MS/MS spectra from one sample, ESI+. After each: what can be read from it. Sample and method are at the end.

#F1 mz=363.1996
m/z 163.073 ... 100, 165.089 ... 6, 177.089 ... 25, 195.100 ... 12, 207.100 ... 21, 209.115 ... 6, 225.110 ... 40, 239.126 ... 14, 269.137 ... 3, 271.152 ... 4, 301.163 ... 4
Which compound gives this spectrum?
Ion C13H27N6O6+, likely [M+H]+ of C13H26N6O6; structure open. Likely class: Organonitrogen compounds. Observed at 239 s.
Fragment ions: 163.073 C6H7N6+; 165.089 C6H9N6+; 177.089 C7H9N6+; 195.100 C7H11N6O+; 209.115 C7H17N2O5+; 239.126 C8H19N2O6+; 271.152 C10H19N6O3+ loss of C3H8O3; 301.163 C11H21N6O4+ loss of C2H6O2
Chance of each structure for C13H26N6O6 [M+H]+: 0.47 COCN(CO)c1nc(N(CO)COC)nc(N(COC)COC)n1; 0.21 COCN(COC)c1nc(N(CO)CO)nc(N(COC)COC)n1; 0.03 COCN(CO)c1nc(N(COC)COC)nc(N(CO)C(C)O)n1; 0.29 something else

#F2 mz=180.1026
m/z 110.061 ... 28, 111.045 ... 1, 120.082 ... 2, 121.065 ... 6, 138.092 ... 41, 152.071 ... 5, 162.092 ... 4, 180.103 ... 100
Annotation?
phenacetin, C10H13NO2, [M+H]+, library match (level 2). SMILES CCOc1ccc(NC(C)=O)cc1 Alternative with the same formula: propham (CC(C)OC(=O)Nc1ccccc1). Belongs to Benzenoids > Benzene and substituted derivatives. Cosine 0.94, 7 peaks. Observed at 240 s.
Fragment ions: 110.061 C6H8NO+ loss of C4H6O; 138.092 C8H12NO+ loss of C2H2O; 152.071 C8H10NO2+ loss of C2H4; 162.092 C10H12NO+ loss of H2O; 180.103 precursor

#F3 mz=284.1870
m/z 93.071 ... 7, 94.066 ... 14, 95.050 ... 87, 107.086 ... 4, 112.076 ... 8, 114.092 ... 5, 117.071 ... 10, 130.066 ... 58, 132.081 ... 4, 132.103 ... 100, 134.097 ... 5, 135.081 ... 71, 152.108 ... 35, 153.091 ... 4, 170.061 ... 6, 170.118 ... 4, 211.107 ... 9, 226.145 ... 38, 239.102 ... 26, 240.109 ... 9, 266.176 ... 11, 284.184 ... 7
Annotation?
The ion is C15H26NO4+. Observed at 240 s.
Fragment ions: 93.071 C7H9+; 94.066 C6H8N+; 95.050 C6H7O+; 112.076 C6H10NO+; 114.092 C6H12NO+; 117.071 C9H9+; 130.066 C9H8N+; 132.081 C9H10N+; 132.103 C6H14NO2+; 134.097 C9H12N+; 135.081 C9H11O+; 152.108 C9H14NO+; 170.118 C9H16NO2+; 226.145 C12H20NO3+ loss of C3H6O; 266.176 C15H24NO3+ loss of H2O; 284.184 precursor

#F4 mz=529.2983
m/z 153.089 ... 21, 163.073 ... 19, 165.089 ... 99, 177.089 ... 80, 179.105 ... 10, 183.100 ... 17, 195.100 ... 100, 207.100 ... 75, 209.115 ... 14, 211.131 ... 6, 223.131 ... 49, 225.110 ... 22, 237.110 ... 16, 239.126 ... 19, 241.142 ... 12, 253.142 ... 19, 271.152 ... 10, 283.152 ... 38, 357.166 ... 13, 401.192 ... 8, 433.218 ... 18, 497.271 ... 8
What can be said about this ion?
No confident match or formula. Observed at 240 s.

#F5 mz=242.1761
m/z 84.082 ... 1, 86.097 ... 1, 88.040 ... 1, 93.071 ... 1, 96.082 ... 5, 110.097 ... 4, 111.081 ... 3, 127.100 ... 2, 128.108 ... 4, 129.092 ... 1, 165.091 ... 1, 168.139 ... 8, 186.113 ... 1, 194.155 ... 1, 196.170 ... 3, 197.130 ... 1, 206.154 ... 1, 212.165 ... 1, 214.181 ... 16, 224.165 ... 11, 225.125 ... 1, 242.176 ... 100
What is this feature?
The ion is C13H24NO3+. Likely class: Carboxylic acids and derivatives. Observed at 241 s.
Fragment ions: 84.082 C5H10N+; 86.097 C5H12N+; 88.040 C3H6NO2+; 93.071 C7H9+; 96.082 C6H10N+; 110.097 C7H12N+; 111.081 C7H11O+; 128.108 C7H14NO+; 129.092 C7H13O2+; 168.139 C10H18NO+ loss of C3H6O2; 186.113 C9H16NO3+ loss of C4H8; 196.170 C12H22NO+ loss of CH2O2; 212.165 C12H22NO2+ loss of CH2O; 214.181 C12H24NO2+ loss of CO; 224.165 C13H22NO2+ loss of H2O; 242.176 precursor

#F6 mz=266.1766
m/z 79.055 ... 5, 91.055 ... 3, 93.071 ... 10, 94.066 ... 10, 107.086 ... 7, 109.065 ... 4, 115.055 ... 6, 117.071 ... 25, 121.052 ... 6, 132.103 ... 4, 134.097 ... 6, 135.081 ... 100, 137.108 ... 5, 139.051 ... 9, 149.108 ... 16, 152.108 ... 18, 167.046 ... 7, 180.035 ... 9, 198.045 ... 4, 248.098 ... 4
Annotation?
The ion is C15H24NO3+. Observed at 241 s.
Fragment ions: 79.055 C6H7+; 93.071 C7H9+; 94.066 C6H8N+; 107.086 C8H11+; 115.055 C9H7+; 117.071 C9H9+; 132.103 C6H14NO2+; 134.097 C9H12N+; 135.081 C9H11O+; 152.108 C9H14NO+

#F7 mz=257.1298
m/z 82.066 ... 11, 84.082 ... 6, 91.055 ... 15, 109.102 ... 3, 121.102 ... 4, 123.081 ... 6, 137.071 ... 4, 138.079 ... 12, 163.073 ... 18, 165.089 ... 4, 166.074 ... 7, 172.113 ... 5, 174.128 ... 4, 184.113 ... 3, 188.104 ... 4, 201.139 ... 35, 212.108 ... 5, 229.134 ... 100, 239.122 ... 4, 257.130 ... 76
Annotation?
The ion is C15H17N2O2+. Likely class: Carboxylic acids and derivatives. Observed at 242 s.
Fragment ions: 82.066 C5H8N+; 84.082 C5H10N+; 91.055 C7H7+; 123.081 C8H11O+; 137.071 C7H9N2O+; 138.079 C7H10N2O+•; 172.113 C12H14N+ loss of C3H3NO2; 174.128 C12H16N+ loss of C3HNO2; 201.139 C13H17N2+ loss of C2O2; 212.108 C14H14NO+ loss of CH3NO; 229.134 C14H17N2O+ loss of CO; 257.130 precursor

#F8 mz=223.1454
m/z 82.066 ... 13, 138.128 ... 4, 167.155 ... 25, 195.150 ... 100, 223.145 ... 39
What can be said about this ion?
The ion is C12H19N2O2+. Likely class: Carboxylic acids and derivatives. Observed at 242 s.
Fragment ions: 82.066 C5H8N+; 138.128 C9H16N+ loss of C3H3NO2; 167.155 C10H19N2+ loss of C2O2; 195.150 C11H19N2O+ loss of CO; 223.145 precursor

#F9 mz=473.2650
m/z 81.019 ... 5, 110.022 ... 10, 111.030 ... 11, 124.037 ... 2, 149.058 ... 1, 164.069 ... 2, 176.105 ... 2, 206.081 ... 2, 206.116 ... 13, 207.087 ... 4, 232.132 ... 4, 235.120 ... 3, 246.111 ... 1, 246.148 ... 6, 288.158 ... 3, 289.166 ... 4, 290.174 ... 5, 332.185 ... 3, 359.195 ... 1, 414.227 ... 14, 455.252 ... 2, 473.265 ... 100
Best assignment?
No annotation. Observed at 243 s.

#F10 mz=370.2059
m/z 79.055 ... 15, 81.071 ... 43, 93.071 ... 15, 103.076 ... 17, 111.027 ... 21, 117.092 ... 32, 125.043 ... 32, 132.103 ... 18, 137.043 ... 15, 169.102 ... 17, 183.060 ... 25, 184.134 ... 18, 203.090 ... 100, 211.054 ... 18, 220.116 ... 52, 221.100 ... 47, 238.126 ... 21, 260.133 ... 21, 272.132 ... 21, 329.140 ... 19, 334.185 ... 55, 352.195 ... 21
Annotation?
Tentative composition C19H32NO4S+. Observed at 243 s.
Fragment ions: 79.055 C6H7+; 81.071 C6H9+; 93.071 C7H9+; 103.076 C5H11O2+; 111.027 C6H7S+; 117.092 C6H13O2+; 125.043 C7H9S+; 132.103 C6H14NO2+; 137.043 C8H9S+; 169.102 C13H13+; 184.134 C10H18NO2+; 203.090 C13H15S+; 220.116 C13H18NS+; 221.100 C13H17OS+; 238.126 C13H20NOS+; 260.133 C12H22NO3S+; 272.132 C13H22NO3S+ loss of C6H10O; 334.185 C19H28NO2S+ loss of 2 H2O; 352.195 C19H30NO3S+ loss of H2O

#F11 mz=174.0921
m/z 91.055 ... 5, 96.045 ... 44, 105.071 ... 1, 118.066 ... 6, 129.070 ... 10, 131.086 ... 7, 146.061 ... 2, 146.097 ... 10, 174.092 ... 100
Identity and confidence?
The ion is C11H12NO+. Observed at 245 s.
Fragment ions: 91.055 C7H7+ loss of C4H5NO; 96.045 C5H6NO+ loss of C6H6; 118.066 C8H8N+ loss of C3H4O; 129.070 C10H9+ loss of CH3NO; 131.086 C10H11+ loss of HNCO; 146.097 C10H12N+ loss of CO; 174.092 precursor

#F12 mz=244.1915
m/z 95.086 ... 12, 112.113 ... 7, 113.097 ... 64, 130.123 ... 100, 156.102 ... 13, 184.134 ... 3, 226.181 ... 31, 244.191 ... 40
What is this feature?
Ion C13H26NO3+, likely [M+H]+ of C13H25NO3; structure open. Observed at 246 s.
Fragment ions: 95.086 C7H11+; 112.113 C7H14N+; 113.097 C7H13O+; 130.123 C7H16NO+; 156.102 C8H14NO2+ loss of C5H12O; 226.181 C13H24NO2+ loss of H2O; 244.191 precursor
Chance of each structure for C13H25NO3 [M+H]+: 0.50 6-hydroxy-N-(6-oxoheptyl)hexanamide, CC(=O)CCCCCNC(=O)CCCCCO; 0.50 something else

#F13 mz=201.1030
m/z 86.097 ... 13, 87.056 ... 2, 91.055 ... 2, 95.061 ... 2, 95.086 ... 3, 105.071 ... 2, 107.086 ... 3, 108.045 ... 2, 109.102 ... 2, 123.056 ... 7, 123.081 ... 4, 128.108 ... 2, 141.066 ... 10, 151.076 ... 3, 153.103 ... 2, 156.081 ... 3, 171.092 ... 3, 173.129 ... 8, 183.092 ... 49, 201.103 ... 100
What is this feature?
Ion C12H13N2O+, likely [M+H]+ of C12H12N2O; structure open. Observed at 247 s.
Fragment ions: 95.061 C5H7N2+; 107.086 C8H11+ loss of C4H2N2O; 123.056 C6H7N2O+ loss of C6H6; 123.081 C8H11O+ loss of C4H2N2; 156.081 C11H10N+ loss of CH3NO; 171.092 C11H11N2+ loss of CH2O; 183.092 C12H11N2+ loss of H2O; 201.103 precursor

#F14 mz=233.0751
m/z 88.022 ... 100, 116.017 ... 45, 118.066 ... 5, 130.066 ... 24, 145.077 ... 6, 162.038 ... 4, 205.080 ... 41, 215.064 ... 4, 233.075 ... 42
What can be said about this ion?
Ion C12H13N2OS+, likely [M+H]+ of C12H12N2OS; structure open. Observed at 247 s.
Fragment ions: 88.022 C3H6NS+; 116.017 C4H6NOS+; 118.066 C8H8N+; 130.066 C9H8N+; 145.077 C9H9N2+ loss of C3H4OS; 162.038 C9H8NS+ loss of C3H5NO; 205.080 C11H13N2S+ loss of CO; 215.064 C12H11N2S+ loss of H2O; 233.075 precursor
Chance of each structure for C12H12N2OS [M+H]+: 0.08 O=C1NCCSC1c1c[nH]c2ccccc12 (in silico); 0.05 O=C1SCCNC1c1c[nH]c2ccccc12 (in silico); 0.04 O=CN1CCSC1c1c[nH]c2ccccc12 (in silico); 0.83 something else

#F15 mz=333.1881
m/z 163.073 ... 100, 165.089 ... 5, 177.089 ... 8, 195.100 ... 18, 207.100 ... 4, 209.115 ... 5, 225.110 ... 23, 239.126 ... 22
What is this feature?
Ion C12H25N6O5+, likely [M+H]+ of C12H24N6O5; structure open. Observed at 249 s.
Fragment ions: 163.073 C6H7N6+; 165.089 C6H9N6+; 177.089 C7H9N6+; 239.126 C9H15N6O2+ loss of C3H10O3
Chance of each structure for C12H24N6O5 [M+H]+: 0.47 COCN(COC)c1nc(NCO)nc(N(COC)COC)n1; 0.30 COCNc1nc(N(CO)COC)nc(N(COC)COC)n1; 0.23 something else

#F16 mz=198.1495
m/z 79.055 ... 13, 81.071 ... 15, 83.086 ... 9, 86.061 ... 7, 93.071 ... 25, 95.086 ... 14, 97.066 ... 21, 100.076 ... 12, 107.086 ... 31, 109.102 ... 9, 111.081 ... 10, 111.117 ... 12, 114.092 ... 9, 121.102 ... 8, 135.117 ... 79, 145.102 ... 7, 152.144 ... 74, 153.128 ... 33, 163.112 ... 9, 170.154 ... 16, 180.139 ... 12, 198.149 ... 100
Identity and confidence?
The ion is C11H20NO2+. Observed at 249 s.
Fragment ions: 79.055 C6H7+; 81.071 C6H9+; 83.086 C6H11+; 86.061 C4H8NO+; 93.071 C7H9+; 95.086 C7H11+; 97.066 C6H9O+; 100.076 C5H10NO+ loss of C6H10O; 107.086 C8H11+ loss of C3H9NO2; 109.102 C8H13+ loss of C3H7NO2; 111.081 C7H11O+ loss of C4H9NO; 111.117 C8H15+ loss of C3H5NO2; 114.092 C6H12NO+ loss of C5H8O; 121.102 C9H13+ loss of C2H7NO2; 135.117 C10H15+ loss of CH5NO2; 145.102 C11H13+ loss of 2 H2O + NH3; 152.144 C10H18N+ loss of CH2O2; 153.128 C10H17O+ loss of CH3NO; 163.112 C11H15O+ loss of H2O + NH3; 170.154 C10H20NO+ loss of CO; 180.139 C11H18NO+ loss of H2O; 198.149 precursor

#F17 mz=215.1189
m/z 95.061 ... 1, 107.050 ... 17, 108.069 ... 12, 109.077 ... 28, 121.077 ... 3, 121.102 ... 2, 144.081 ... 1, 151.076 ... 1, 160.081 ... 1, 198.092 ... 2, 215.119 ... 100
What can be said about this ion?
Ion C13H15N2O+, likely [M+H]+ of C13H14N2O; structure open. Observed at 250 s.
Fragment ions: 95.061 C5H7N2+; 107.050 C7H7O+; 108.069 C6H8N2+•; 109.077 C6H9N2+; 121.077 C7H9N2+ loss of C6H6O; 121.102 C9H13+ loss of C4H2N2O; 144.081 C10H10N+ loss of C3H5NO; 198.092 C13H12NO+ loss of NH3; 215.119 precursor

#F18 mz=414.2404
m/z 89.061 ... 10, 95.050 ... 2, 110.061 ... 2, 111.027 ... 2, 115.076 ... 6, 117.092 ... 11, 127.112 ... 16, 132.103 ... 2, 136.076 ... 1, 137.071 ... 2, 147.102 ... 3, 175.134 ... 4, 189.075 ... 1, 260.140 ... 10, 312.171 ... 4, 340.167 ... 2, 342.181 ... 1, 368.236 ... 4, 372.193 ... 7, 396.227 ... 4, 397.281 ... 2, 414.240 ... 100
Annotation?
Ion C23H32N3O4+, likely [M+H]+ of C23H31N3O4; structure open. Observed at 250 s.
Fragment ions: 95.050 C6H7O+; 110.061 C6H8NO+; 115.076 C6H11O2+; 117.092 C6H13O2+; 127.112 C8H15O+; 132.103 C6H14NO2+; 136.076 C8H10NO+; 137.071 C7H9N2O+; 147.102 C7H15O3+; 175.134 C9H19O3+; 260.140 C14H18N3O2+; 312.171 C18H22N3O2+; 340.167 C19H22N3O3+ loss of C4H10O; 368.236 C22H30N3O2+ loss of CH2O2; 372.193 C20H26N3O4+ loss of C3H6; 414.240 precursor

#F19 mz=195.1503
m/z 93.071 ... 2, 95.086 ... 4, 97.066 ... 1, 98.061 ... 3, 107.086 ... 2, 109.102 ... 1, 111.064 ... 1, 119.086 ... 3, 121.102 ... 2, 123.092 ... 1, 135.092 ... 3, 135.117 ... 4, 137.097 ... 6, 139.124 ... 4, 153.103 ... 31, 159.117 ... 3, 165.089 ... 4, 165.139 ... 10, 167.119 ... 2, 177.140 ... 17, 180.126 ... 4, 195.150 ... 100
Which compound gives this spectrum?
The ion is C11H19N2O+. Observed at 251 s.
Fragment ions: 93.071 C7H9+; 95.086 C7H11+; 98.061 C5H8NO+ loss of C6H11N; 107.086 C8H11+ loss of C3H8N2O; 109.102 C8H13+ loss of C3H6N2O; 119.086 C9H11+ loss of C2H8N2O; 121.102 C9H13+ loss of C2H6N2O; 123.092 C7H11N2+ loss of C4H8O; 135.092 C8H11N2+ loss of C3H8O; 135.117 C10H15+ loss of CH4N2O; 137.097 C9H13O+ loss of C2H6N2; 139.124 C8H15N2+ loss of C3H4O; 153.103 C8H13N2O+ loss of C3H6; 165.139 C10H17N2+ loss of CH2O; 167.119 C9H15N2O+ loss of C2H4; 177.140 C11H17N2+ loss of H2O; 180.126 C10H16N2O+•; 195.150 precursor

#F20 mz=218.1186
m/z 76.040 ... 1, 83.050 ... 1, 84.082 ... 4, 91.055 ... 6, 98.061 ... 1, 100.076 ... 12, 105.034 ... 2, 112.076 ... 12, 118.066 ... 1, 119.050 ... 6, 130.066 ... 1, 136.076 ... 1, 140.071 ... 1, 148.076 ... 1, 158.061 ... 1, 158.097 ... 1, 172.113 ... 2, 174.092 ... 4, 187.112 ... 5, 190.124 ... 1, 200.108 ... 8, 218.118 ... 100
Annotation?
The ion is C13H16NO2+. Observed at 253 s.
Fragment ions: 76.040 C2H6NO2+; 83.050 C5H7O+; 84.082 C5H10N+; 91.055 C7H7+; 98.061 C5H8NO+; 100.076 C5H10NO+; 105.034 C7H5O+; 112.076 C6H10NO+; 118.066 C8H8N+; 119.050 C8H7O+ loss of C5H9NO; 130.066 C9H8N+ loss of C4H8O2; 136.076 C8H10NO+ loss of C5H6O; 140.071 C7H10NO2+ loss of C6H6; 148.076 C9H10NO+ loss of C4H6O; 158.061 C10H8NO+ loss of C3H8O; 158.097 C11H12N+ loss of C2H4O2; 172.113 C12H14N+ loss of CH2O2; 174.092 C11H12NO+ loss of C2H4O; 190.124 C12H16NO+ loss of CO; 200.108 C13H14NO+ loss of H2O; 218.118 precursor

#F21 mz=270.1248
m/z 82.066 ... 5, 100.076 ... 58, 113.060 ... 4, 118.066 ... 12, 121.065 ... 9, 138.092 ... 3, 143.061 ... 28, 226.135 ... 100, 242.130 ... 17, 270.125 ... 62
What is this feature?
The ion is C15H16N3O2+. Observed at 259 s.
Fragment ions: 82.066 C5H8N+; 100.076 C5H10NO+; 113.060 C6H9O2+; 118.066 C8H8N+; 121.065 C8H9O+; 143.061 C9H7N2+; 226.135 C14H16N3+ loss of CO2; 242.130 C14H16N3O+ loss of CO; 270.125 precursor

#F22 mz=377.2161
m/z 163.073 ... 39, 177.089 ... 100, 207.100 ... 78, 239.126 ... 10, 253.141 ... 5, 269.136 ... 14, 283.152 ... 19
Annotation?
C14H28N6O6, [M+H]+, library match (level 2). SMILES COCN(CO)c1nc(N(COC)COC)nc(N(COC)COC)n1. Observed at 259 s.
Fragment ions: 163.073 C6H7N6+; 177.089 C7H9N6+; 207.100 C8H11N6O+; 239.126 C8H19N2O6+; 253.141 C9H21N2O6+; 283.152 C11H19N6O3+ loss of C3H10O3

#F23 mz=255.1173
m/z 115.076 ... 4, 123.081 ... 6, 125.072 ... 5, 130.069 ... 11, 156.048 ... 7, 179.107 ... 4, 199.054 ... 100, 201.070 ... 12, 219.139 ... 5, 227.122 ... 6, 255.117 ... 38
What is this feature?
The ion is C12H19N2O2S+. Observed at 263 s.
Fragment ions: 123.081 C8H11O+; 125.072 C6H9N2O+; 130.069 C6H12NS+; 156.048 C7H10NOS+ loss of C5H9NO; 179.107 C11H15O2+ loss of CH4N2S; 199.054 C8H11N2O2S+ loss of C4H8; 201.070 C8H13N2O2S+ loss of C4H6; 227.122 C11H19N2OS+ loss of CO; 255.117 precursor

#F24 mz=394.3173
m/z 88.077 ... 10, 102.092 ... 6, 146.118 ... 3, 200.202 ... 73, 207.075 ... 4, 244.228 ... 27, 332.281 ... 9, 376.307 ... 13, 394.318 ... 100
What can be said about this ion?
Ion C20H44NO6+, likely [M+H]+ of C20H43NO6; structure open. Observed at 264 s.
Fragment ions: 88.077 C4H10NO+; 102.092 C5H12NO+; 146.118 C7H16NO2+; 200.202 C12H26NO+; 244.228 C14H30NO2+; 332.281 C18H38NO4+ loss of C2H6O2; 376.307 C20H42NO5+ loss of H2O; 394.318 precursor

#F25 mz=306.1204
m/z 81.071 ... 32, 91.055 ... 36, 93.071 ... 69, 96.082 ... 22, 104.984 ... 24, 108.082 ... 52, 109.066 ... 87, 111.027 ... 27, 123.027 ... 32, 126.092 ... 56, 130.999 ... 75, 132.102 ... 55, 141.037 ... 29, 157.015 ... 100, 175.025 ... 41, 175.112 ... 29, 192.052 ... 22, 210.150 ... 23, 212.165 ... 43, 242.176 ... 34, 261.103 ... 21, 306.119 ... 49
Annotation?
Tentative composition C13H24NO3S2+. Observed at 265 s.
Fragment ions: 81.071 C6H9+; 91.055 C7H7+; 93.071 C7H9+; 96.082 C6H10N+; 104.984 C3H5S2+; 108.082 C7H10N+; 109.066 C7H9O+; 111.027 C6H7S+; 123.027 C7H7S+; 126.092 C7H12NO+; 130.999 C5H7S2+; 132.102 C6H14NO2+; 141.037 C7H9OS+; 157.015 C7H9S2+; 175.025 C7H11OS2+; 175.112 C12H15O+; 192.052 C7H14NOS2+; 210.150 C12H20NO2+ loss of CH4OS2; 212.165 C12H22NO2+ loss of CH2OS2; 242.176 C13H24NO3+ loss of S2; 306.119 precursor

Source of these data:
The study covers: Epicoccum, Bacillus
Acquired on: Q Exactive
Preparation in this study: Crude extracts of 1 L cultures grown for 1 week; analysed on a Q Exactive mass spectrometer.
Material: crude extract of culture
Time: 1 week
Study: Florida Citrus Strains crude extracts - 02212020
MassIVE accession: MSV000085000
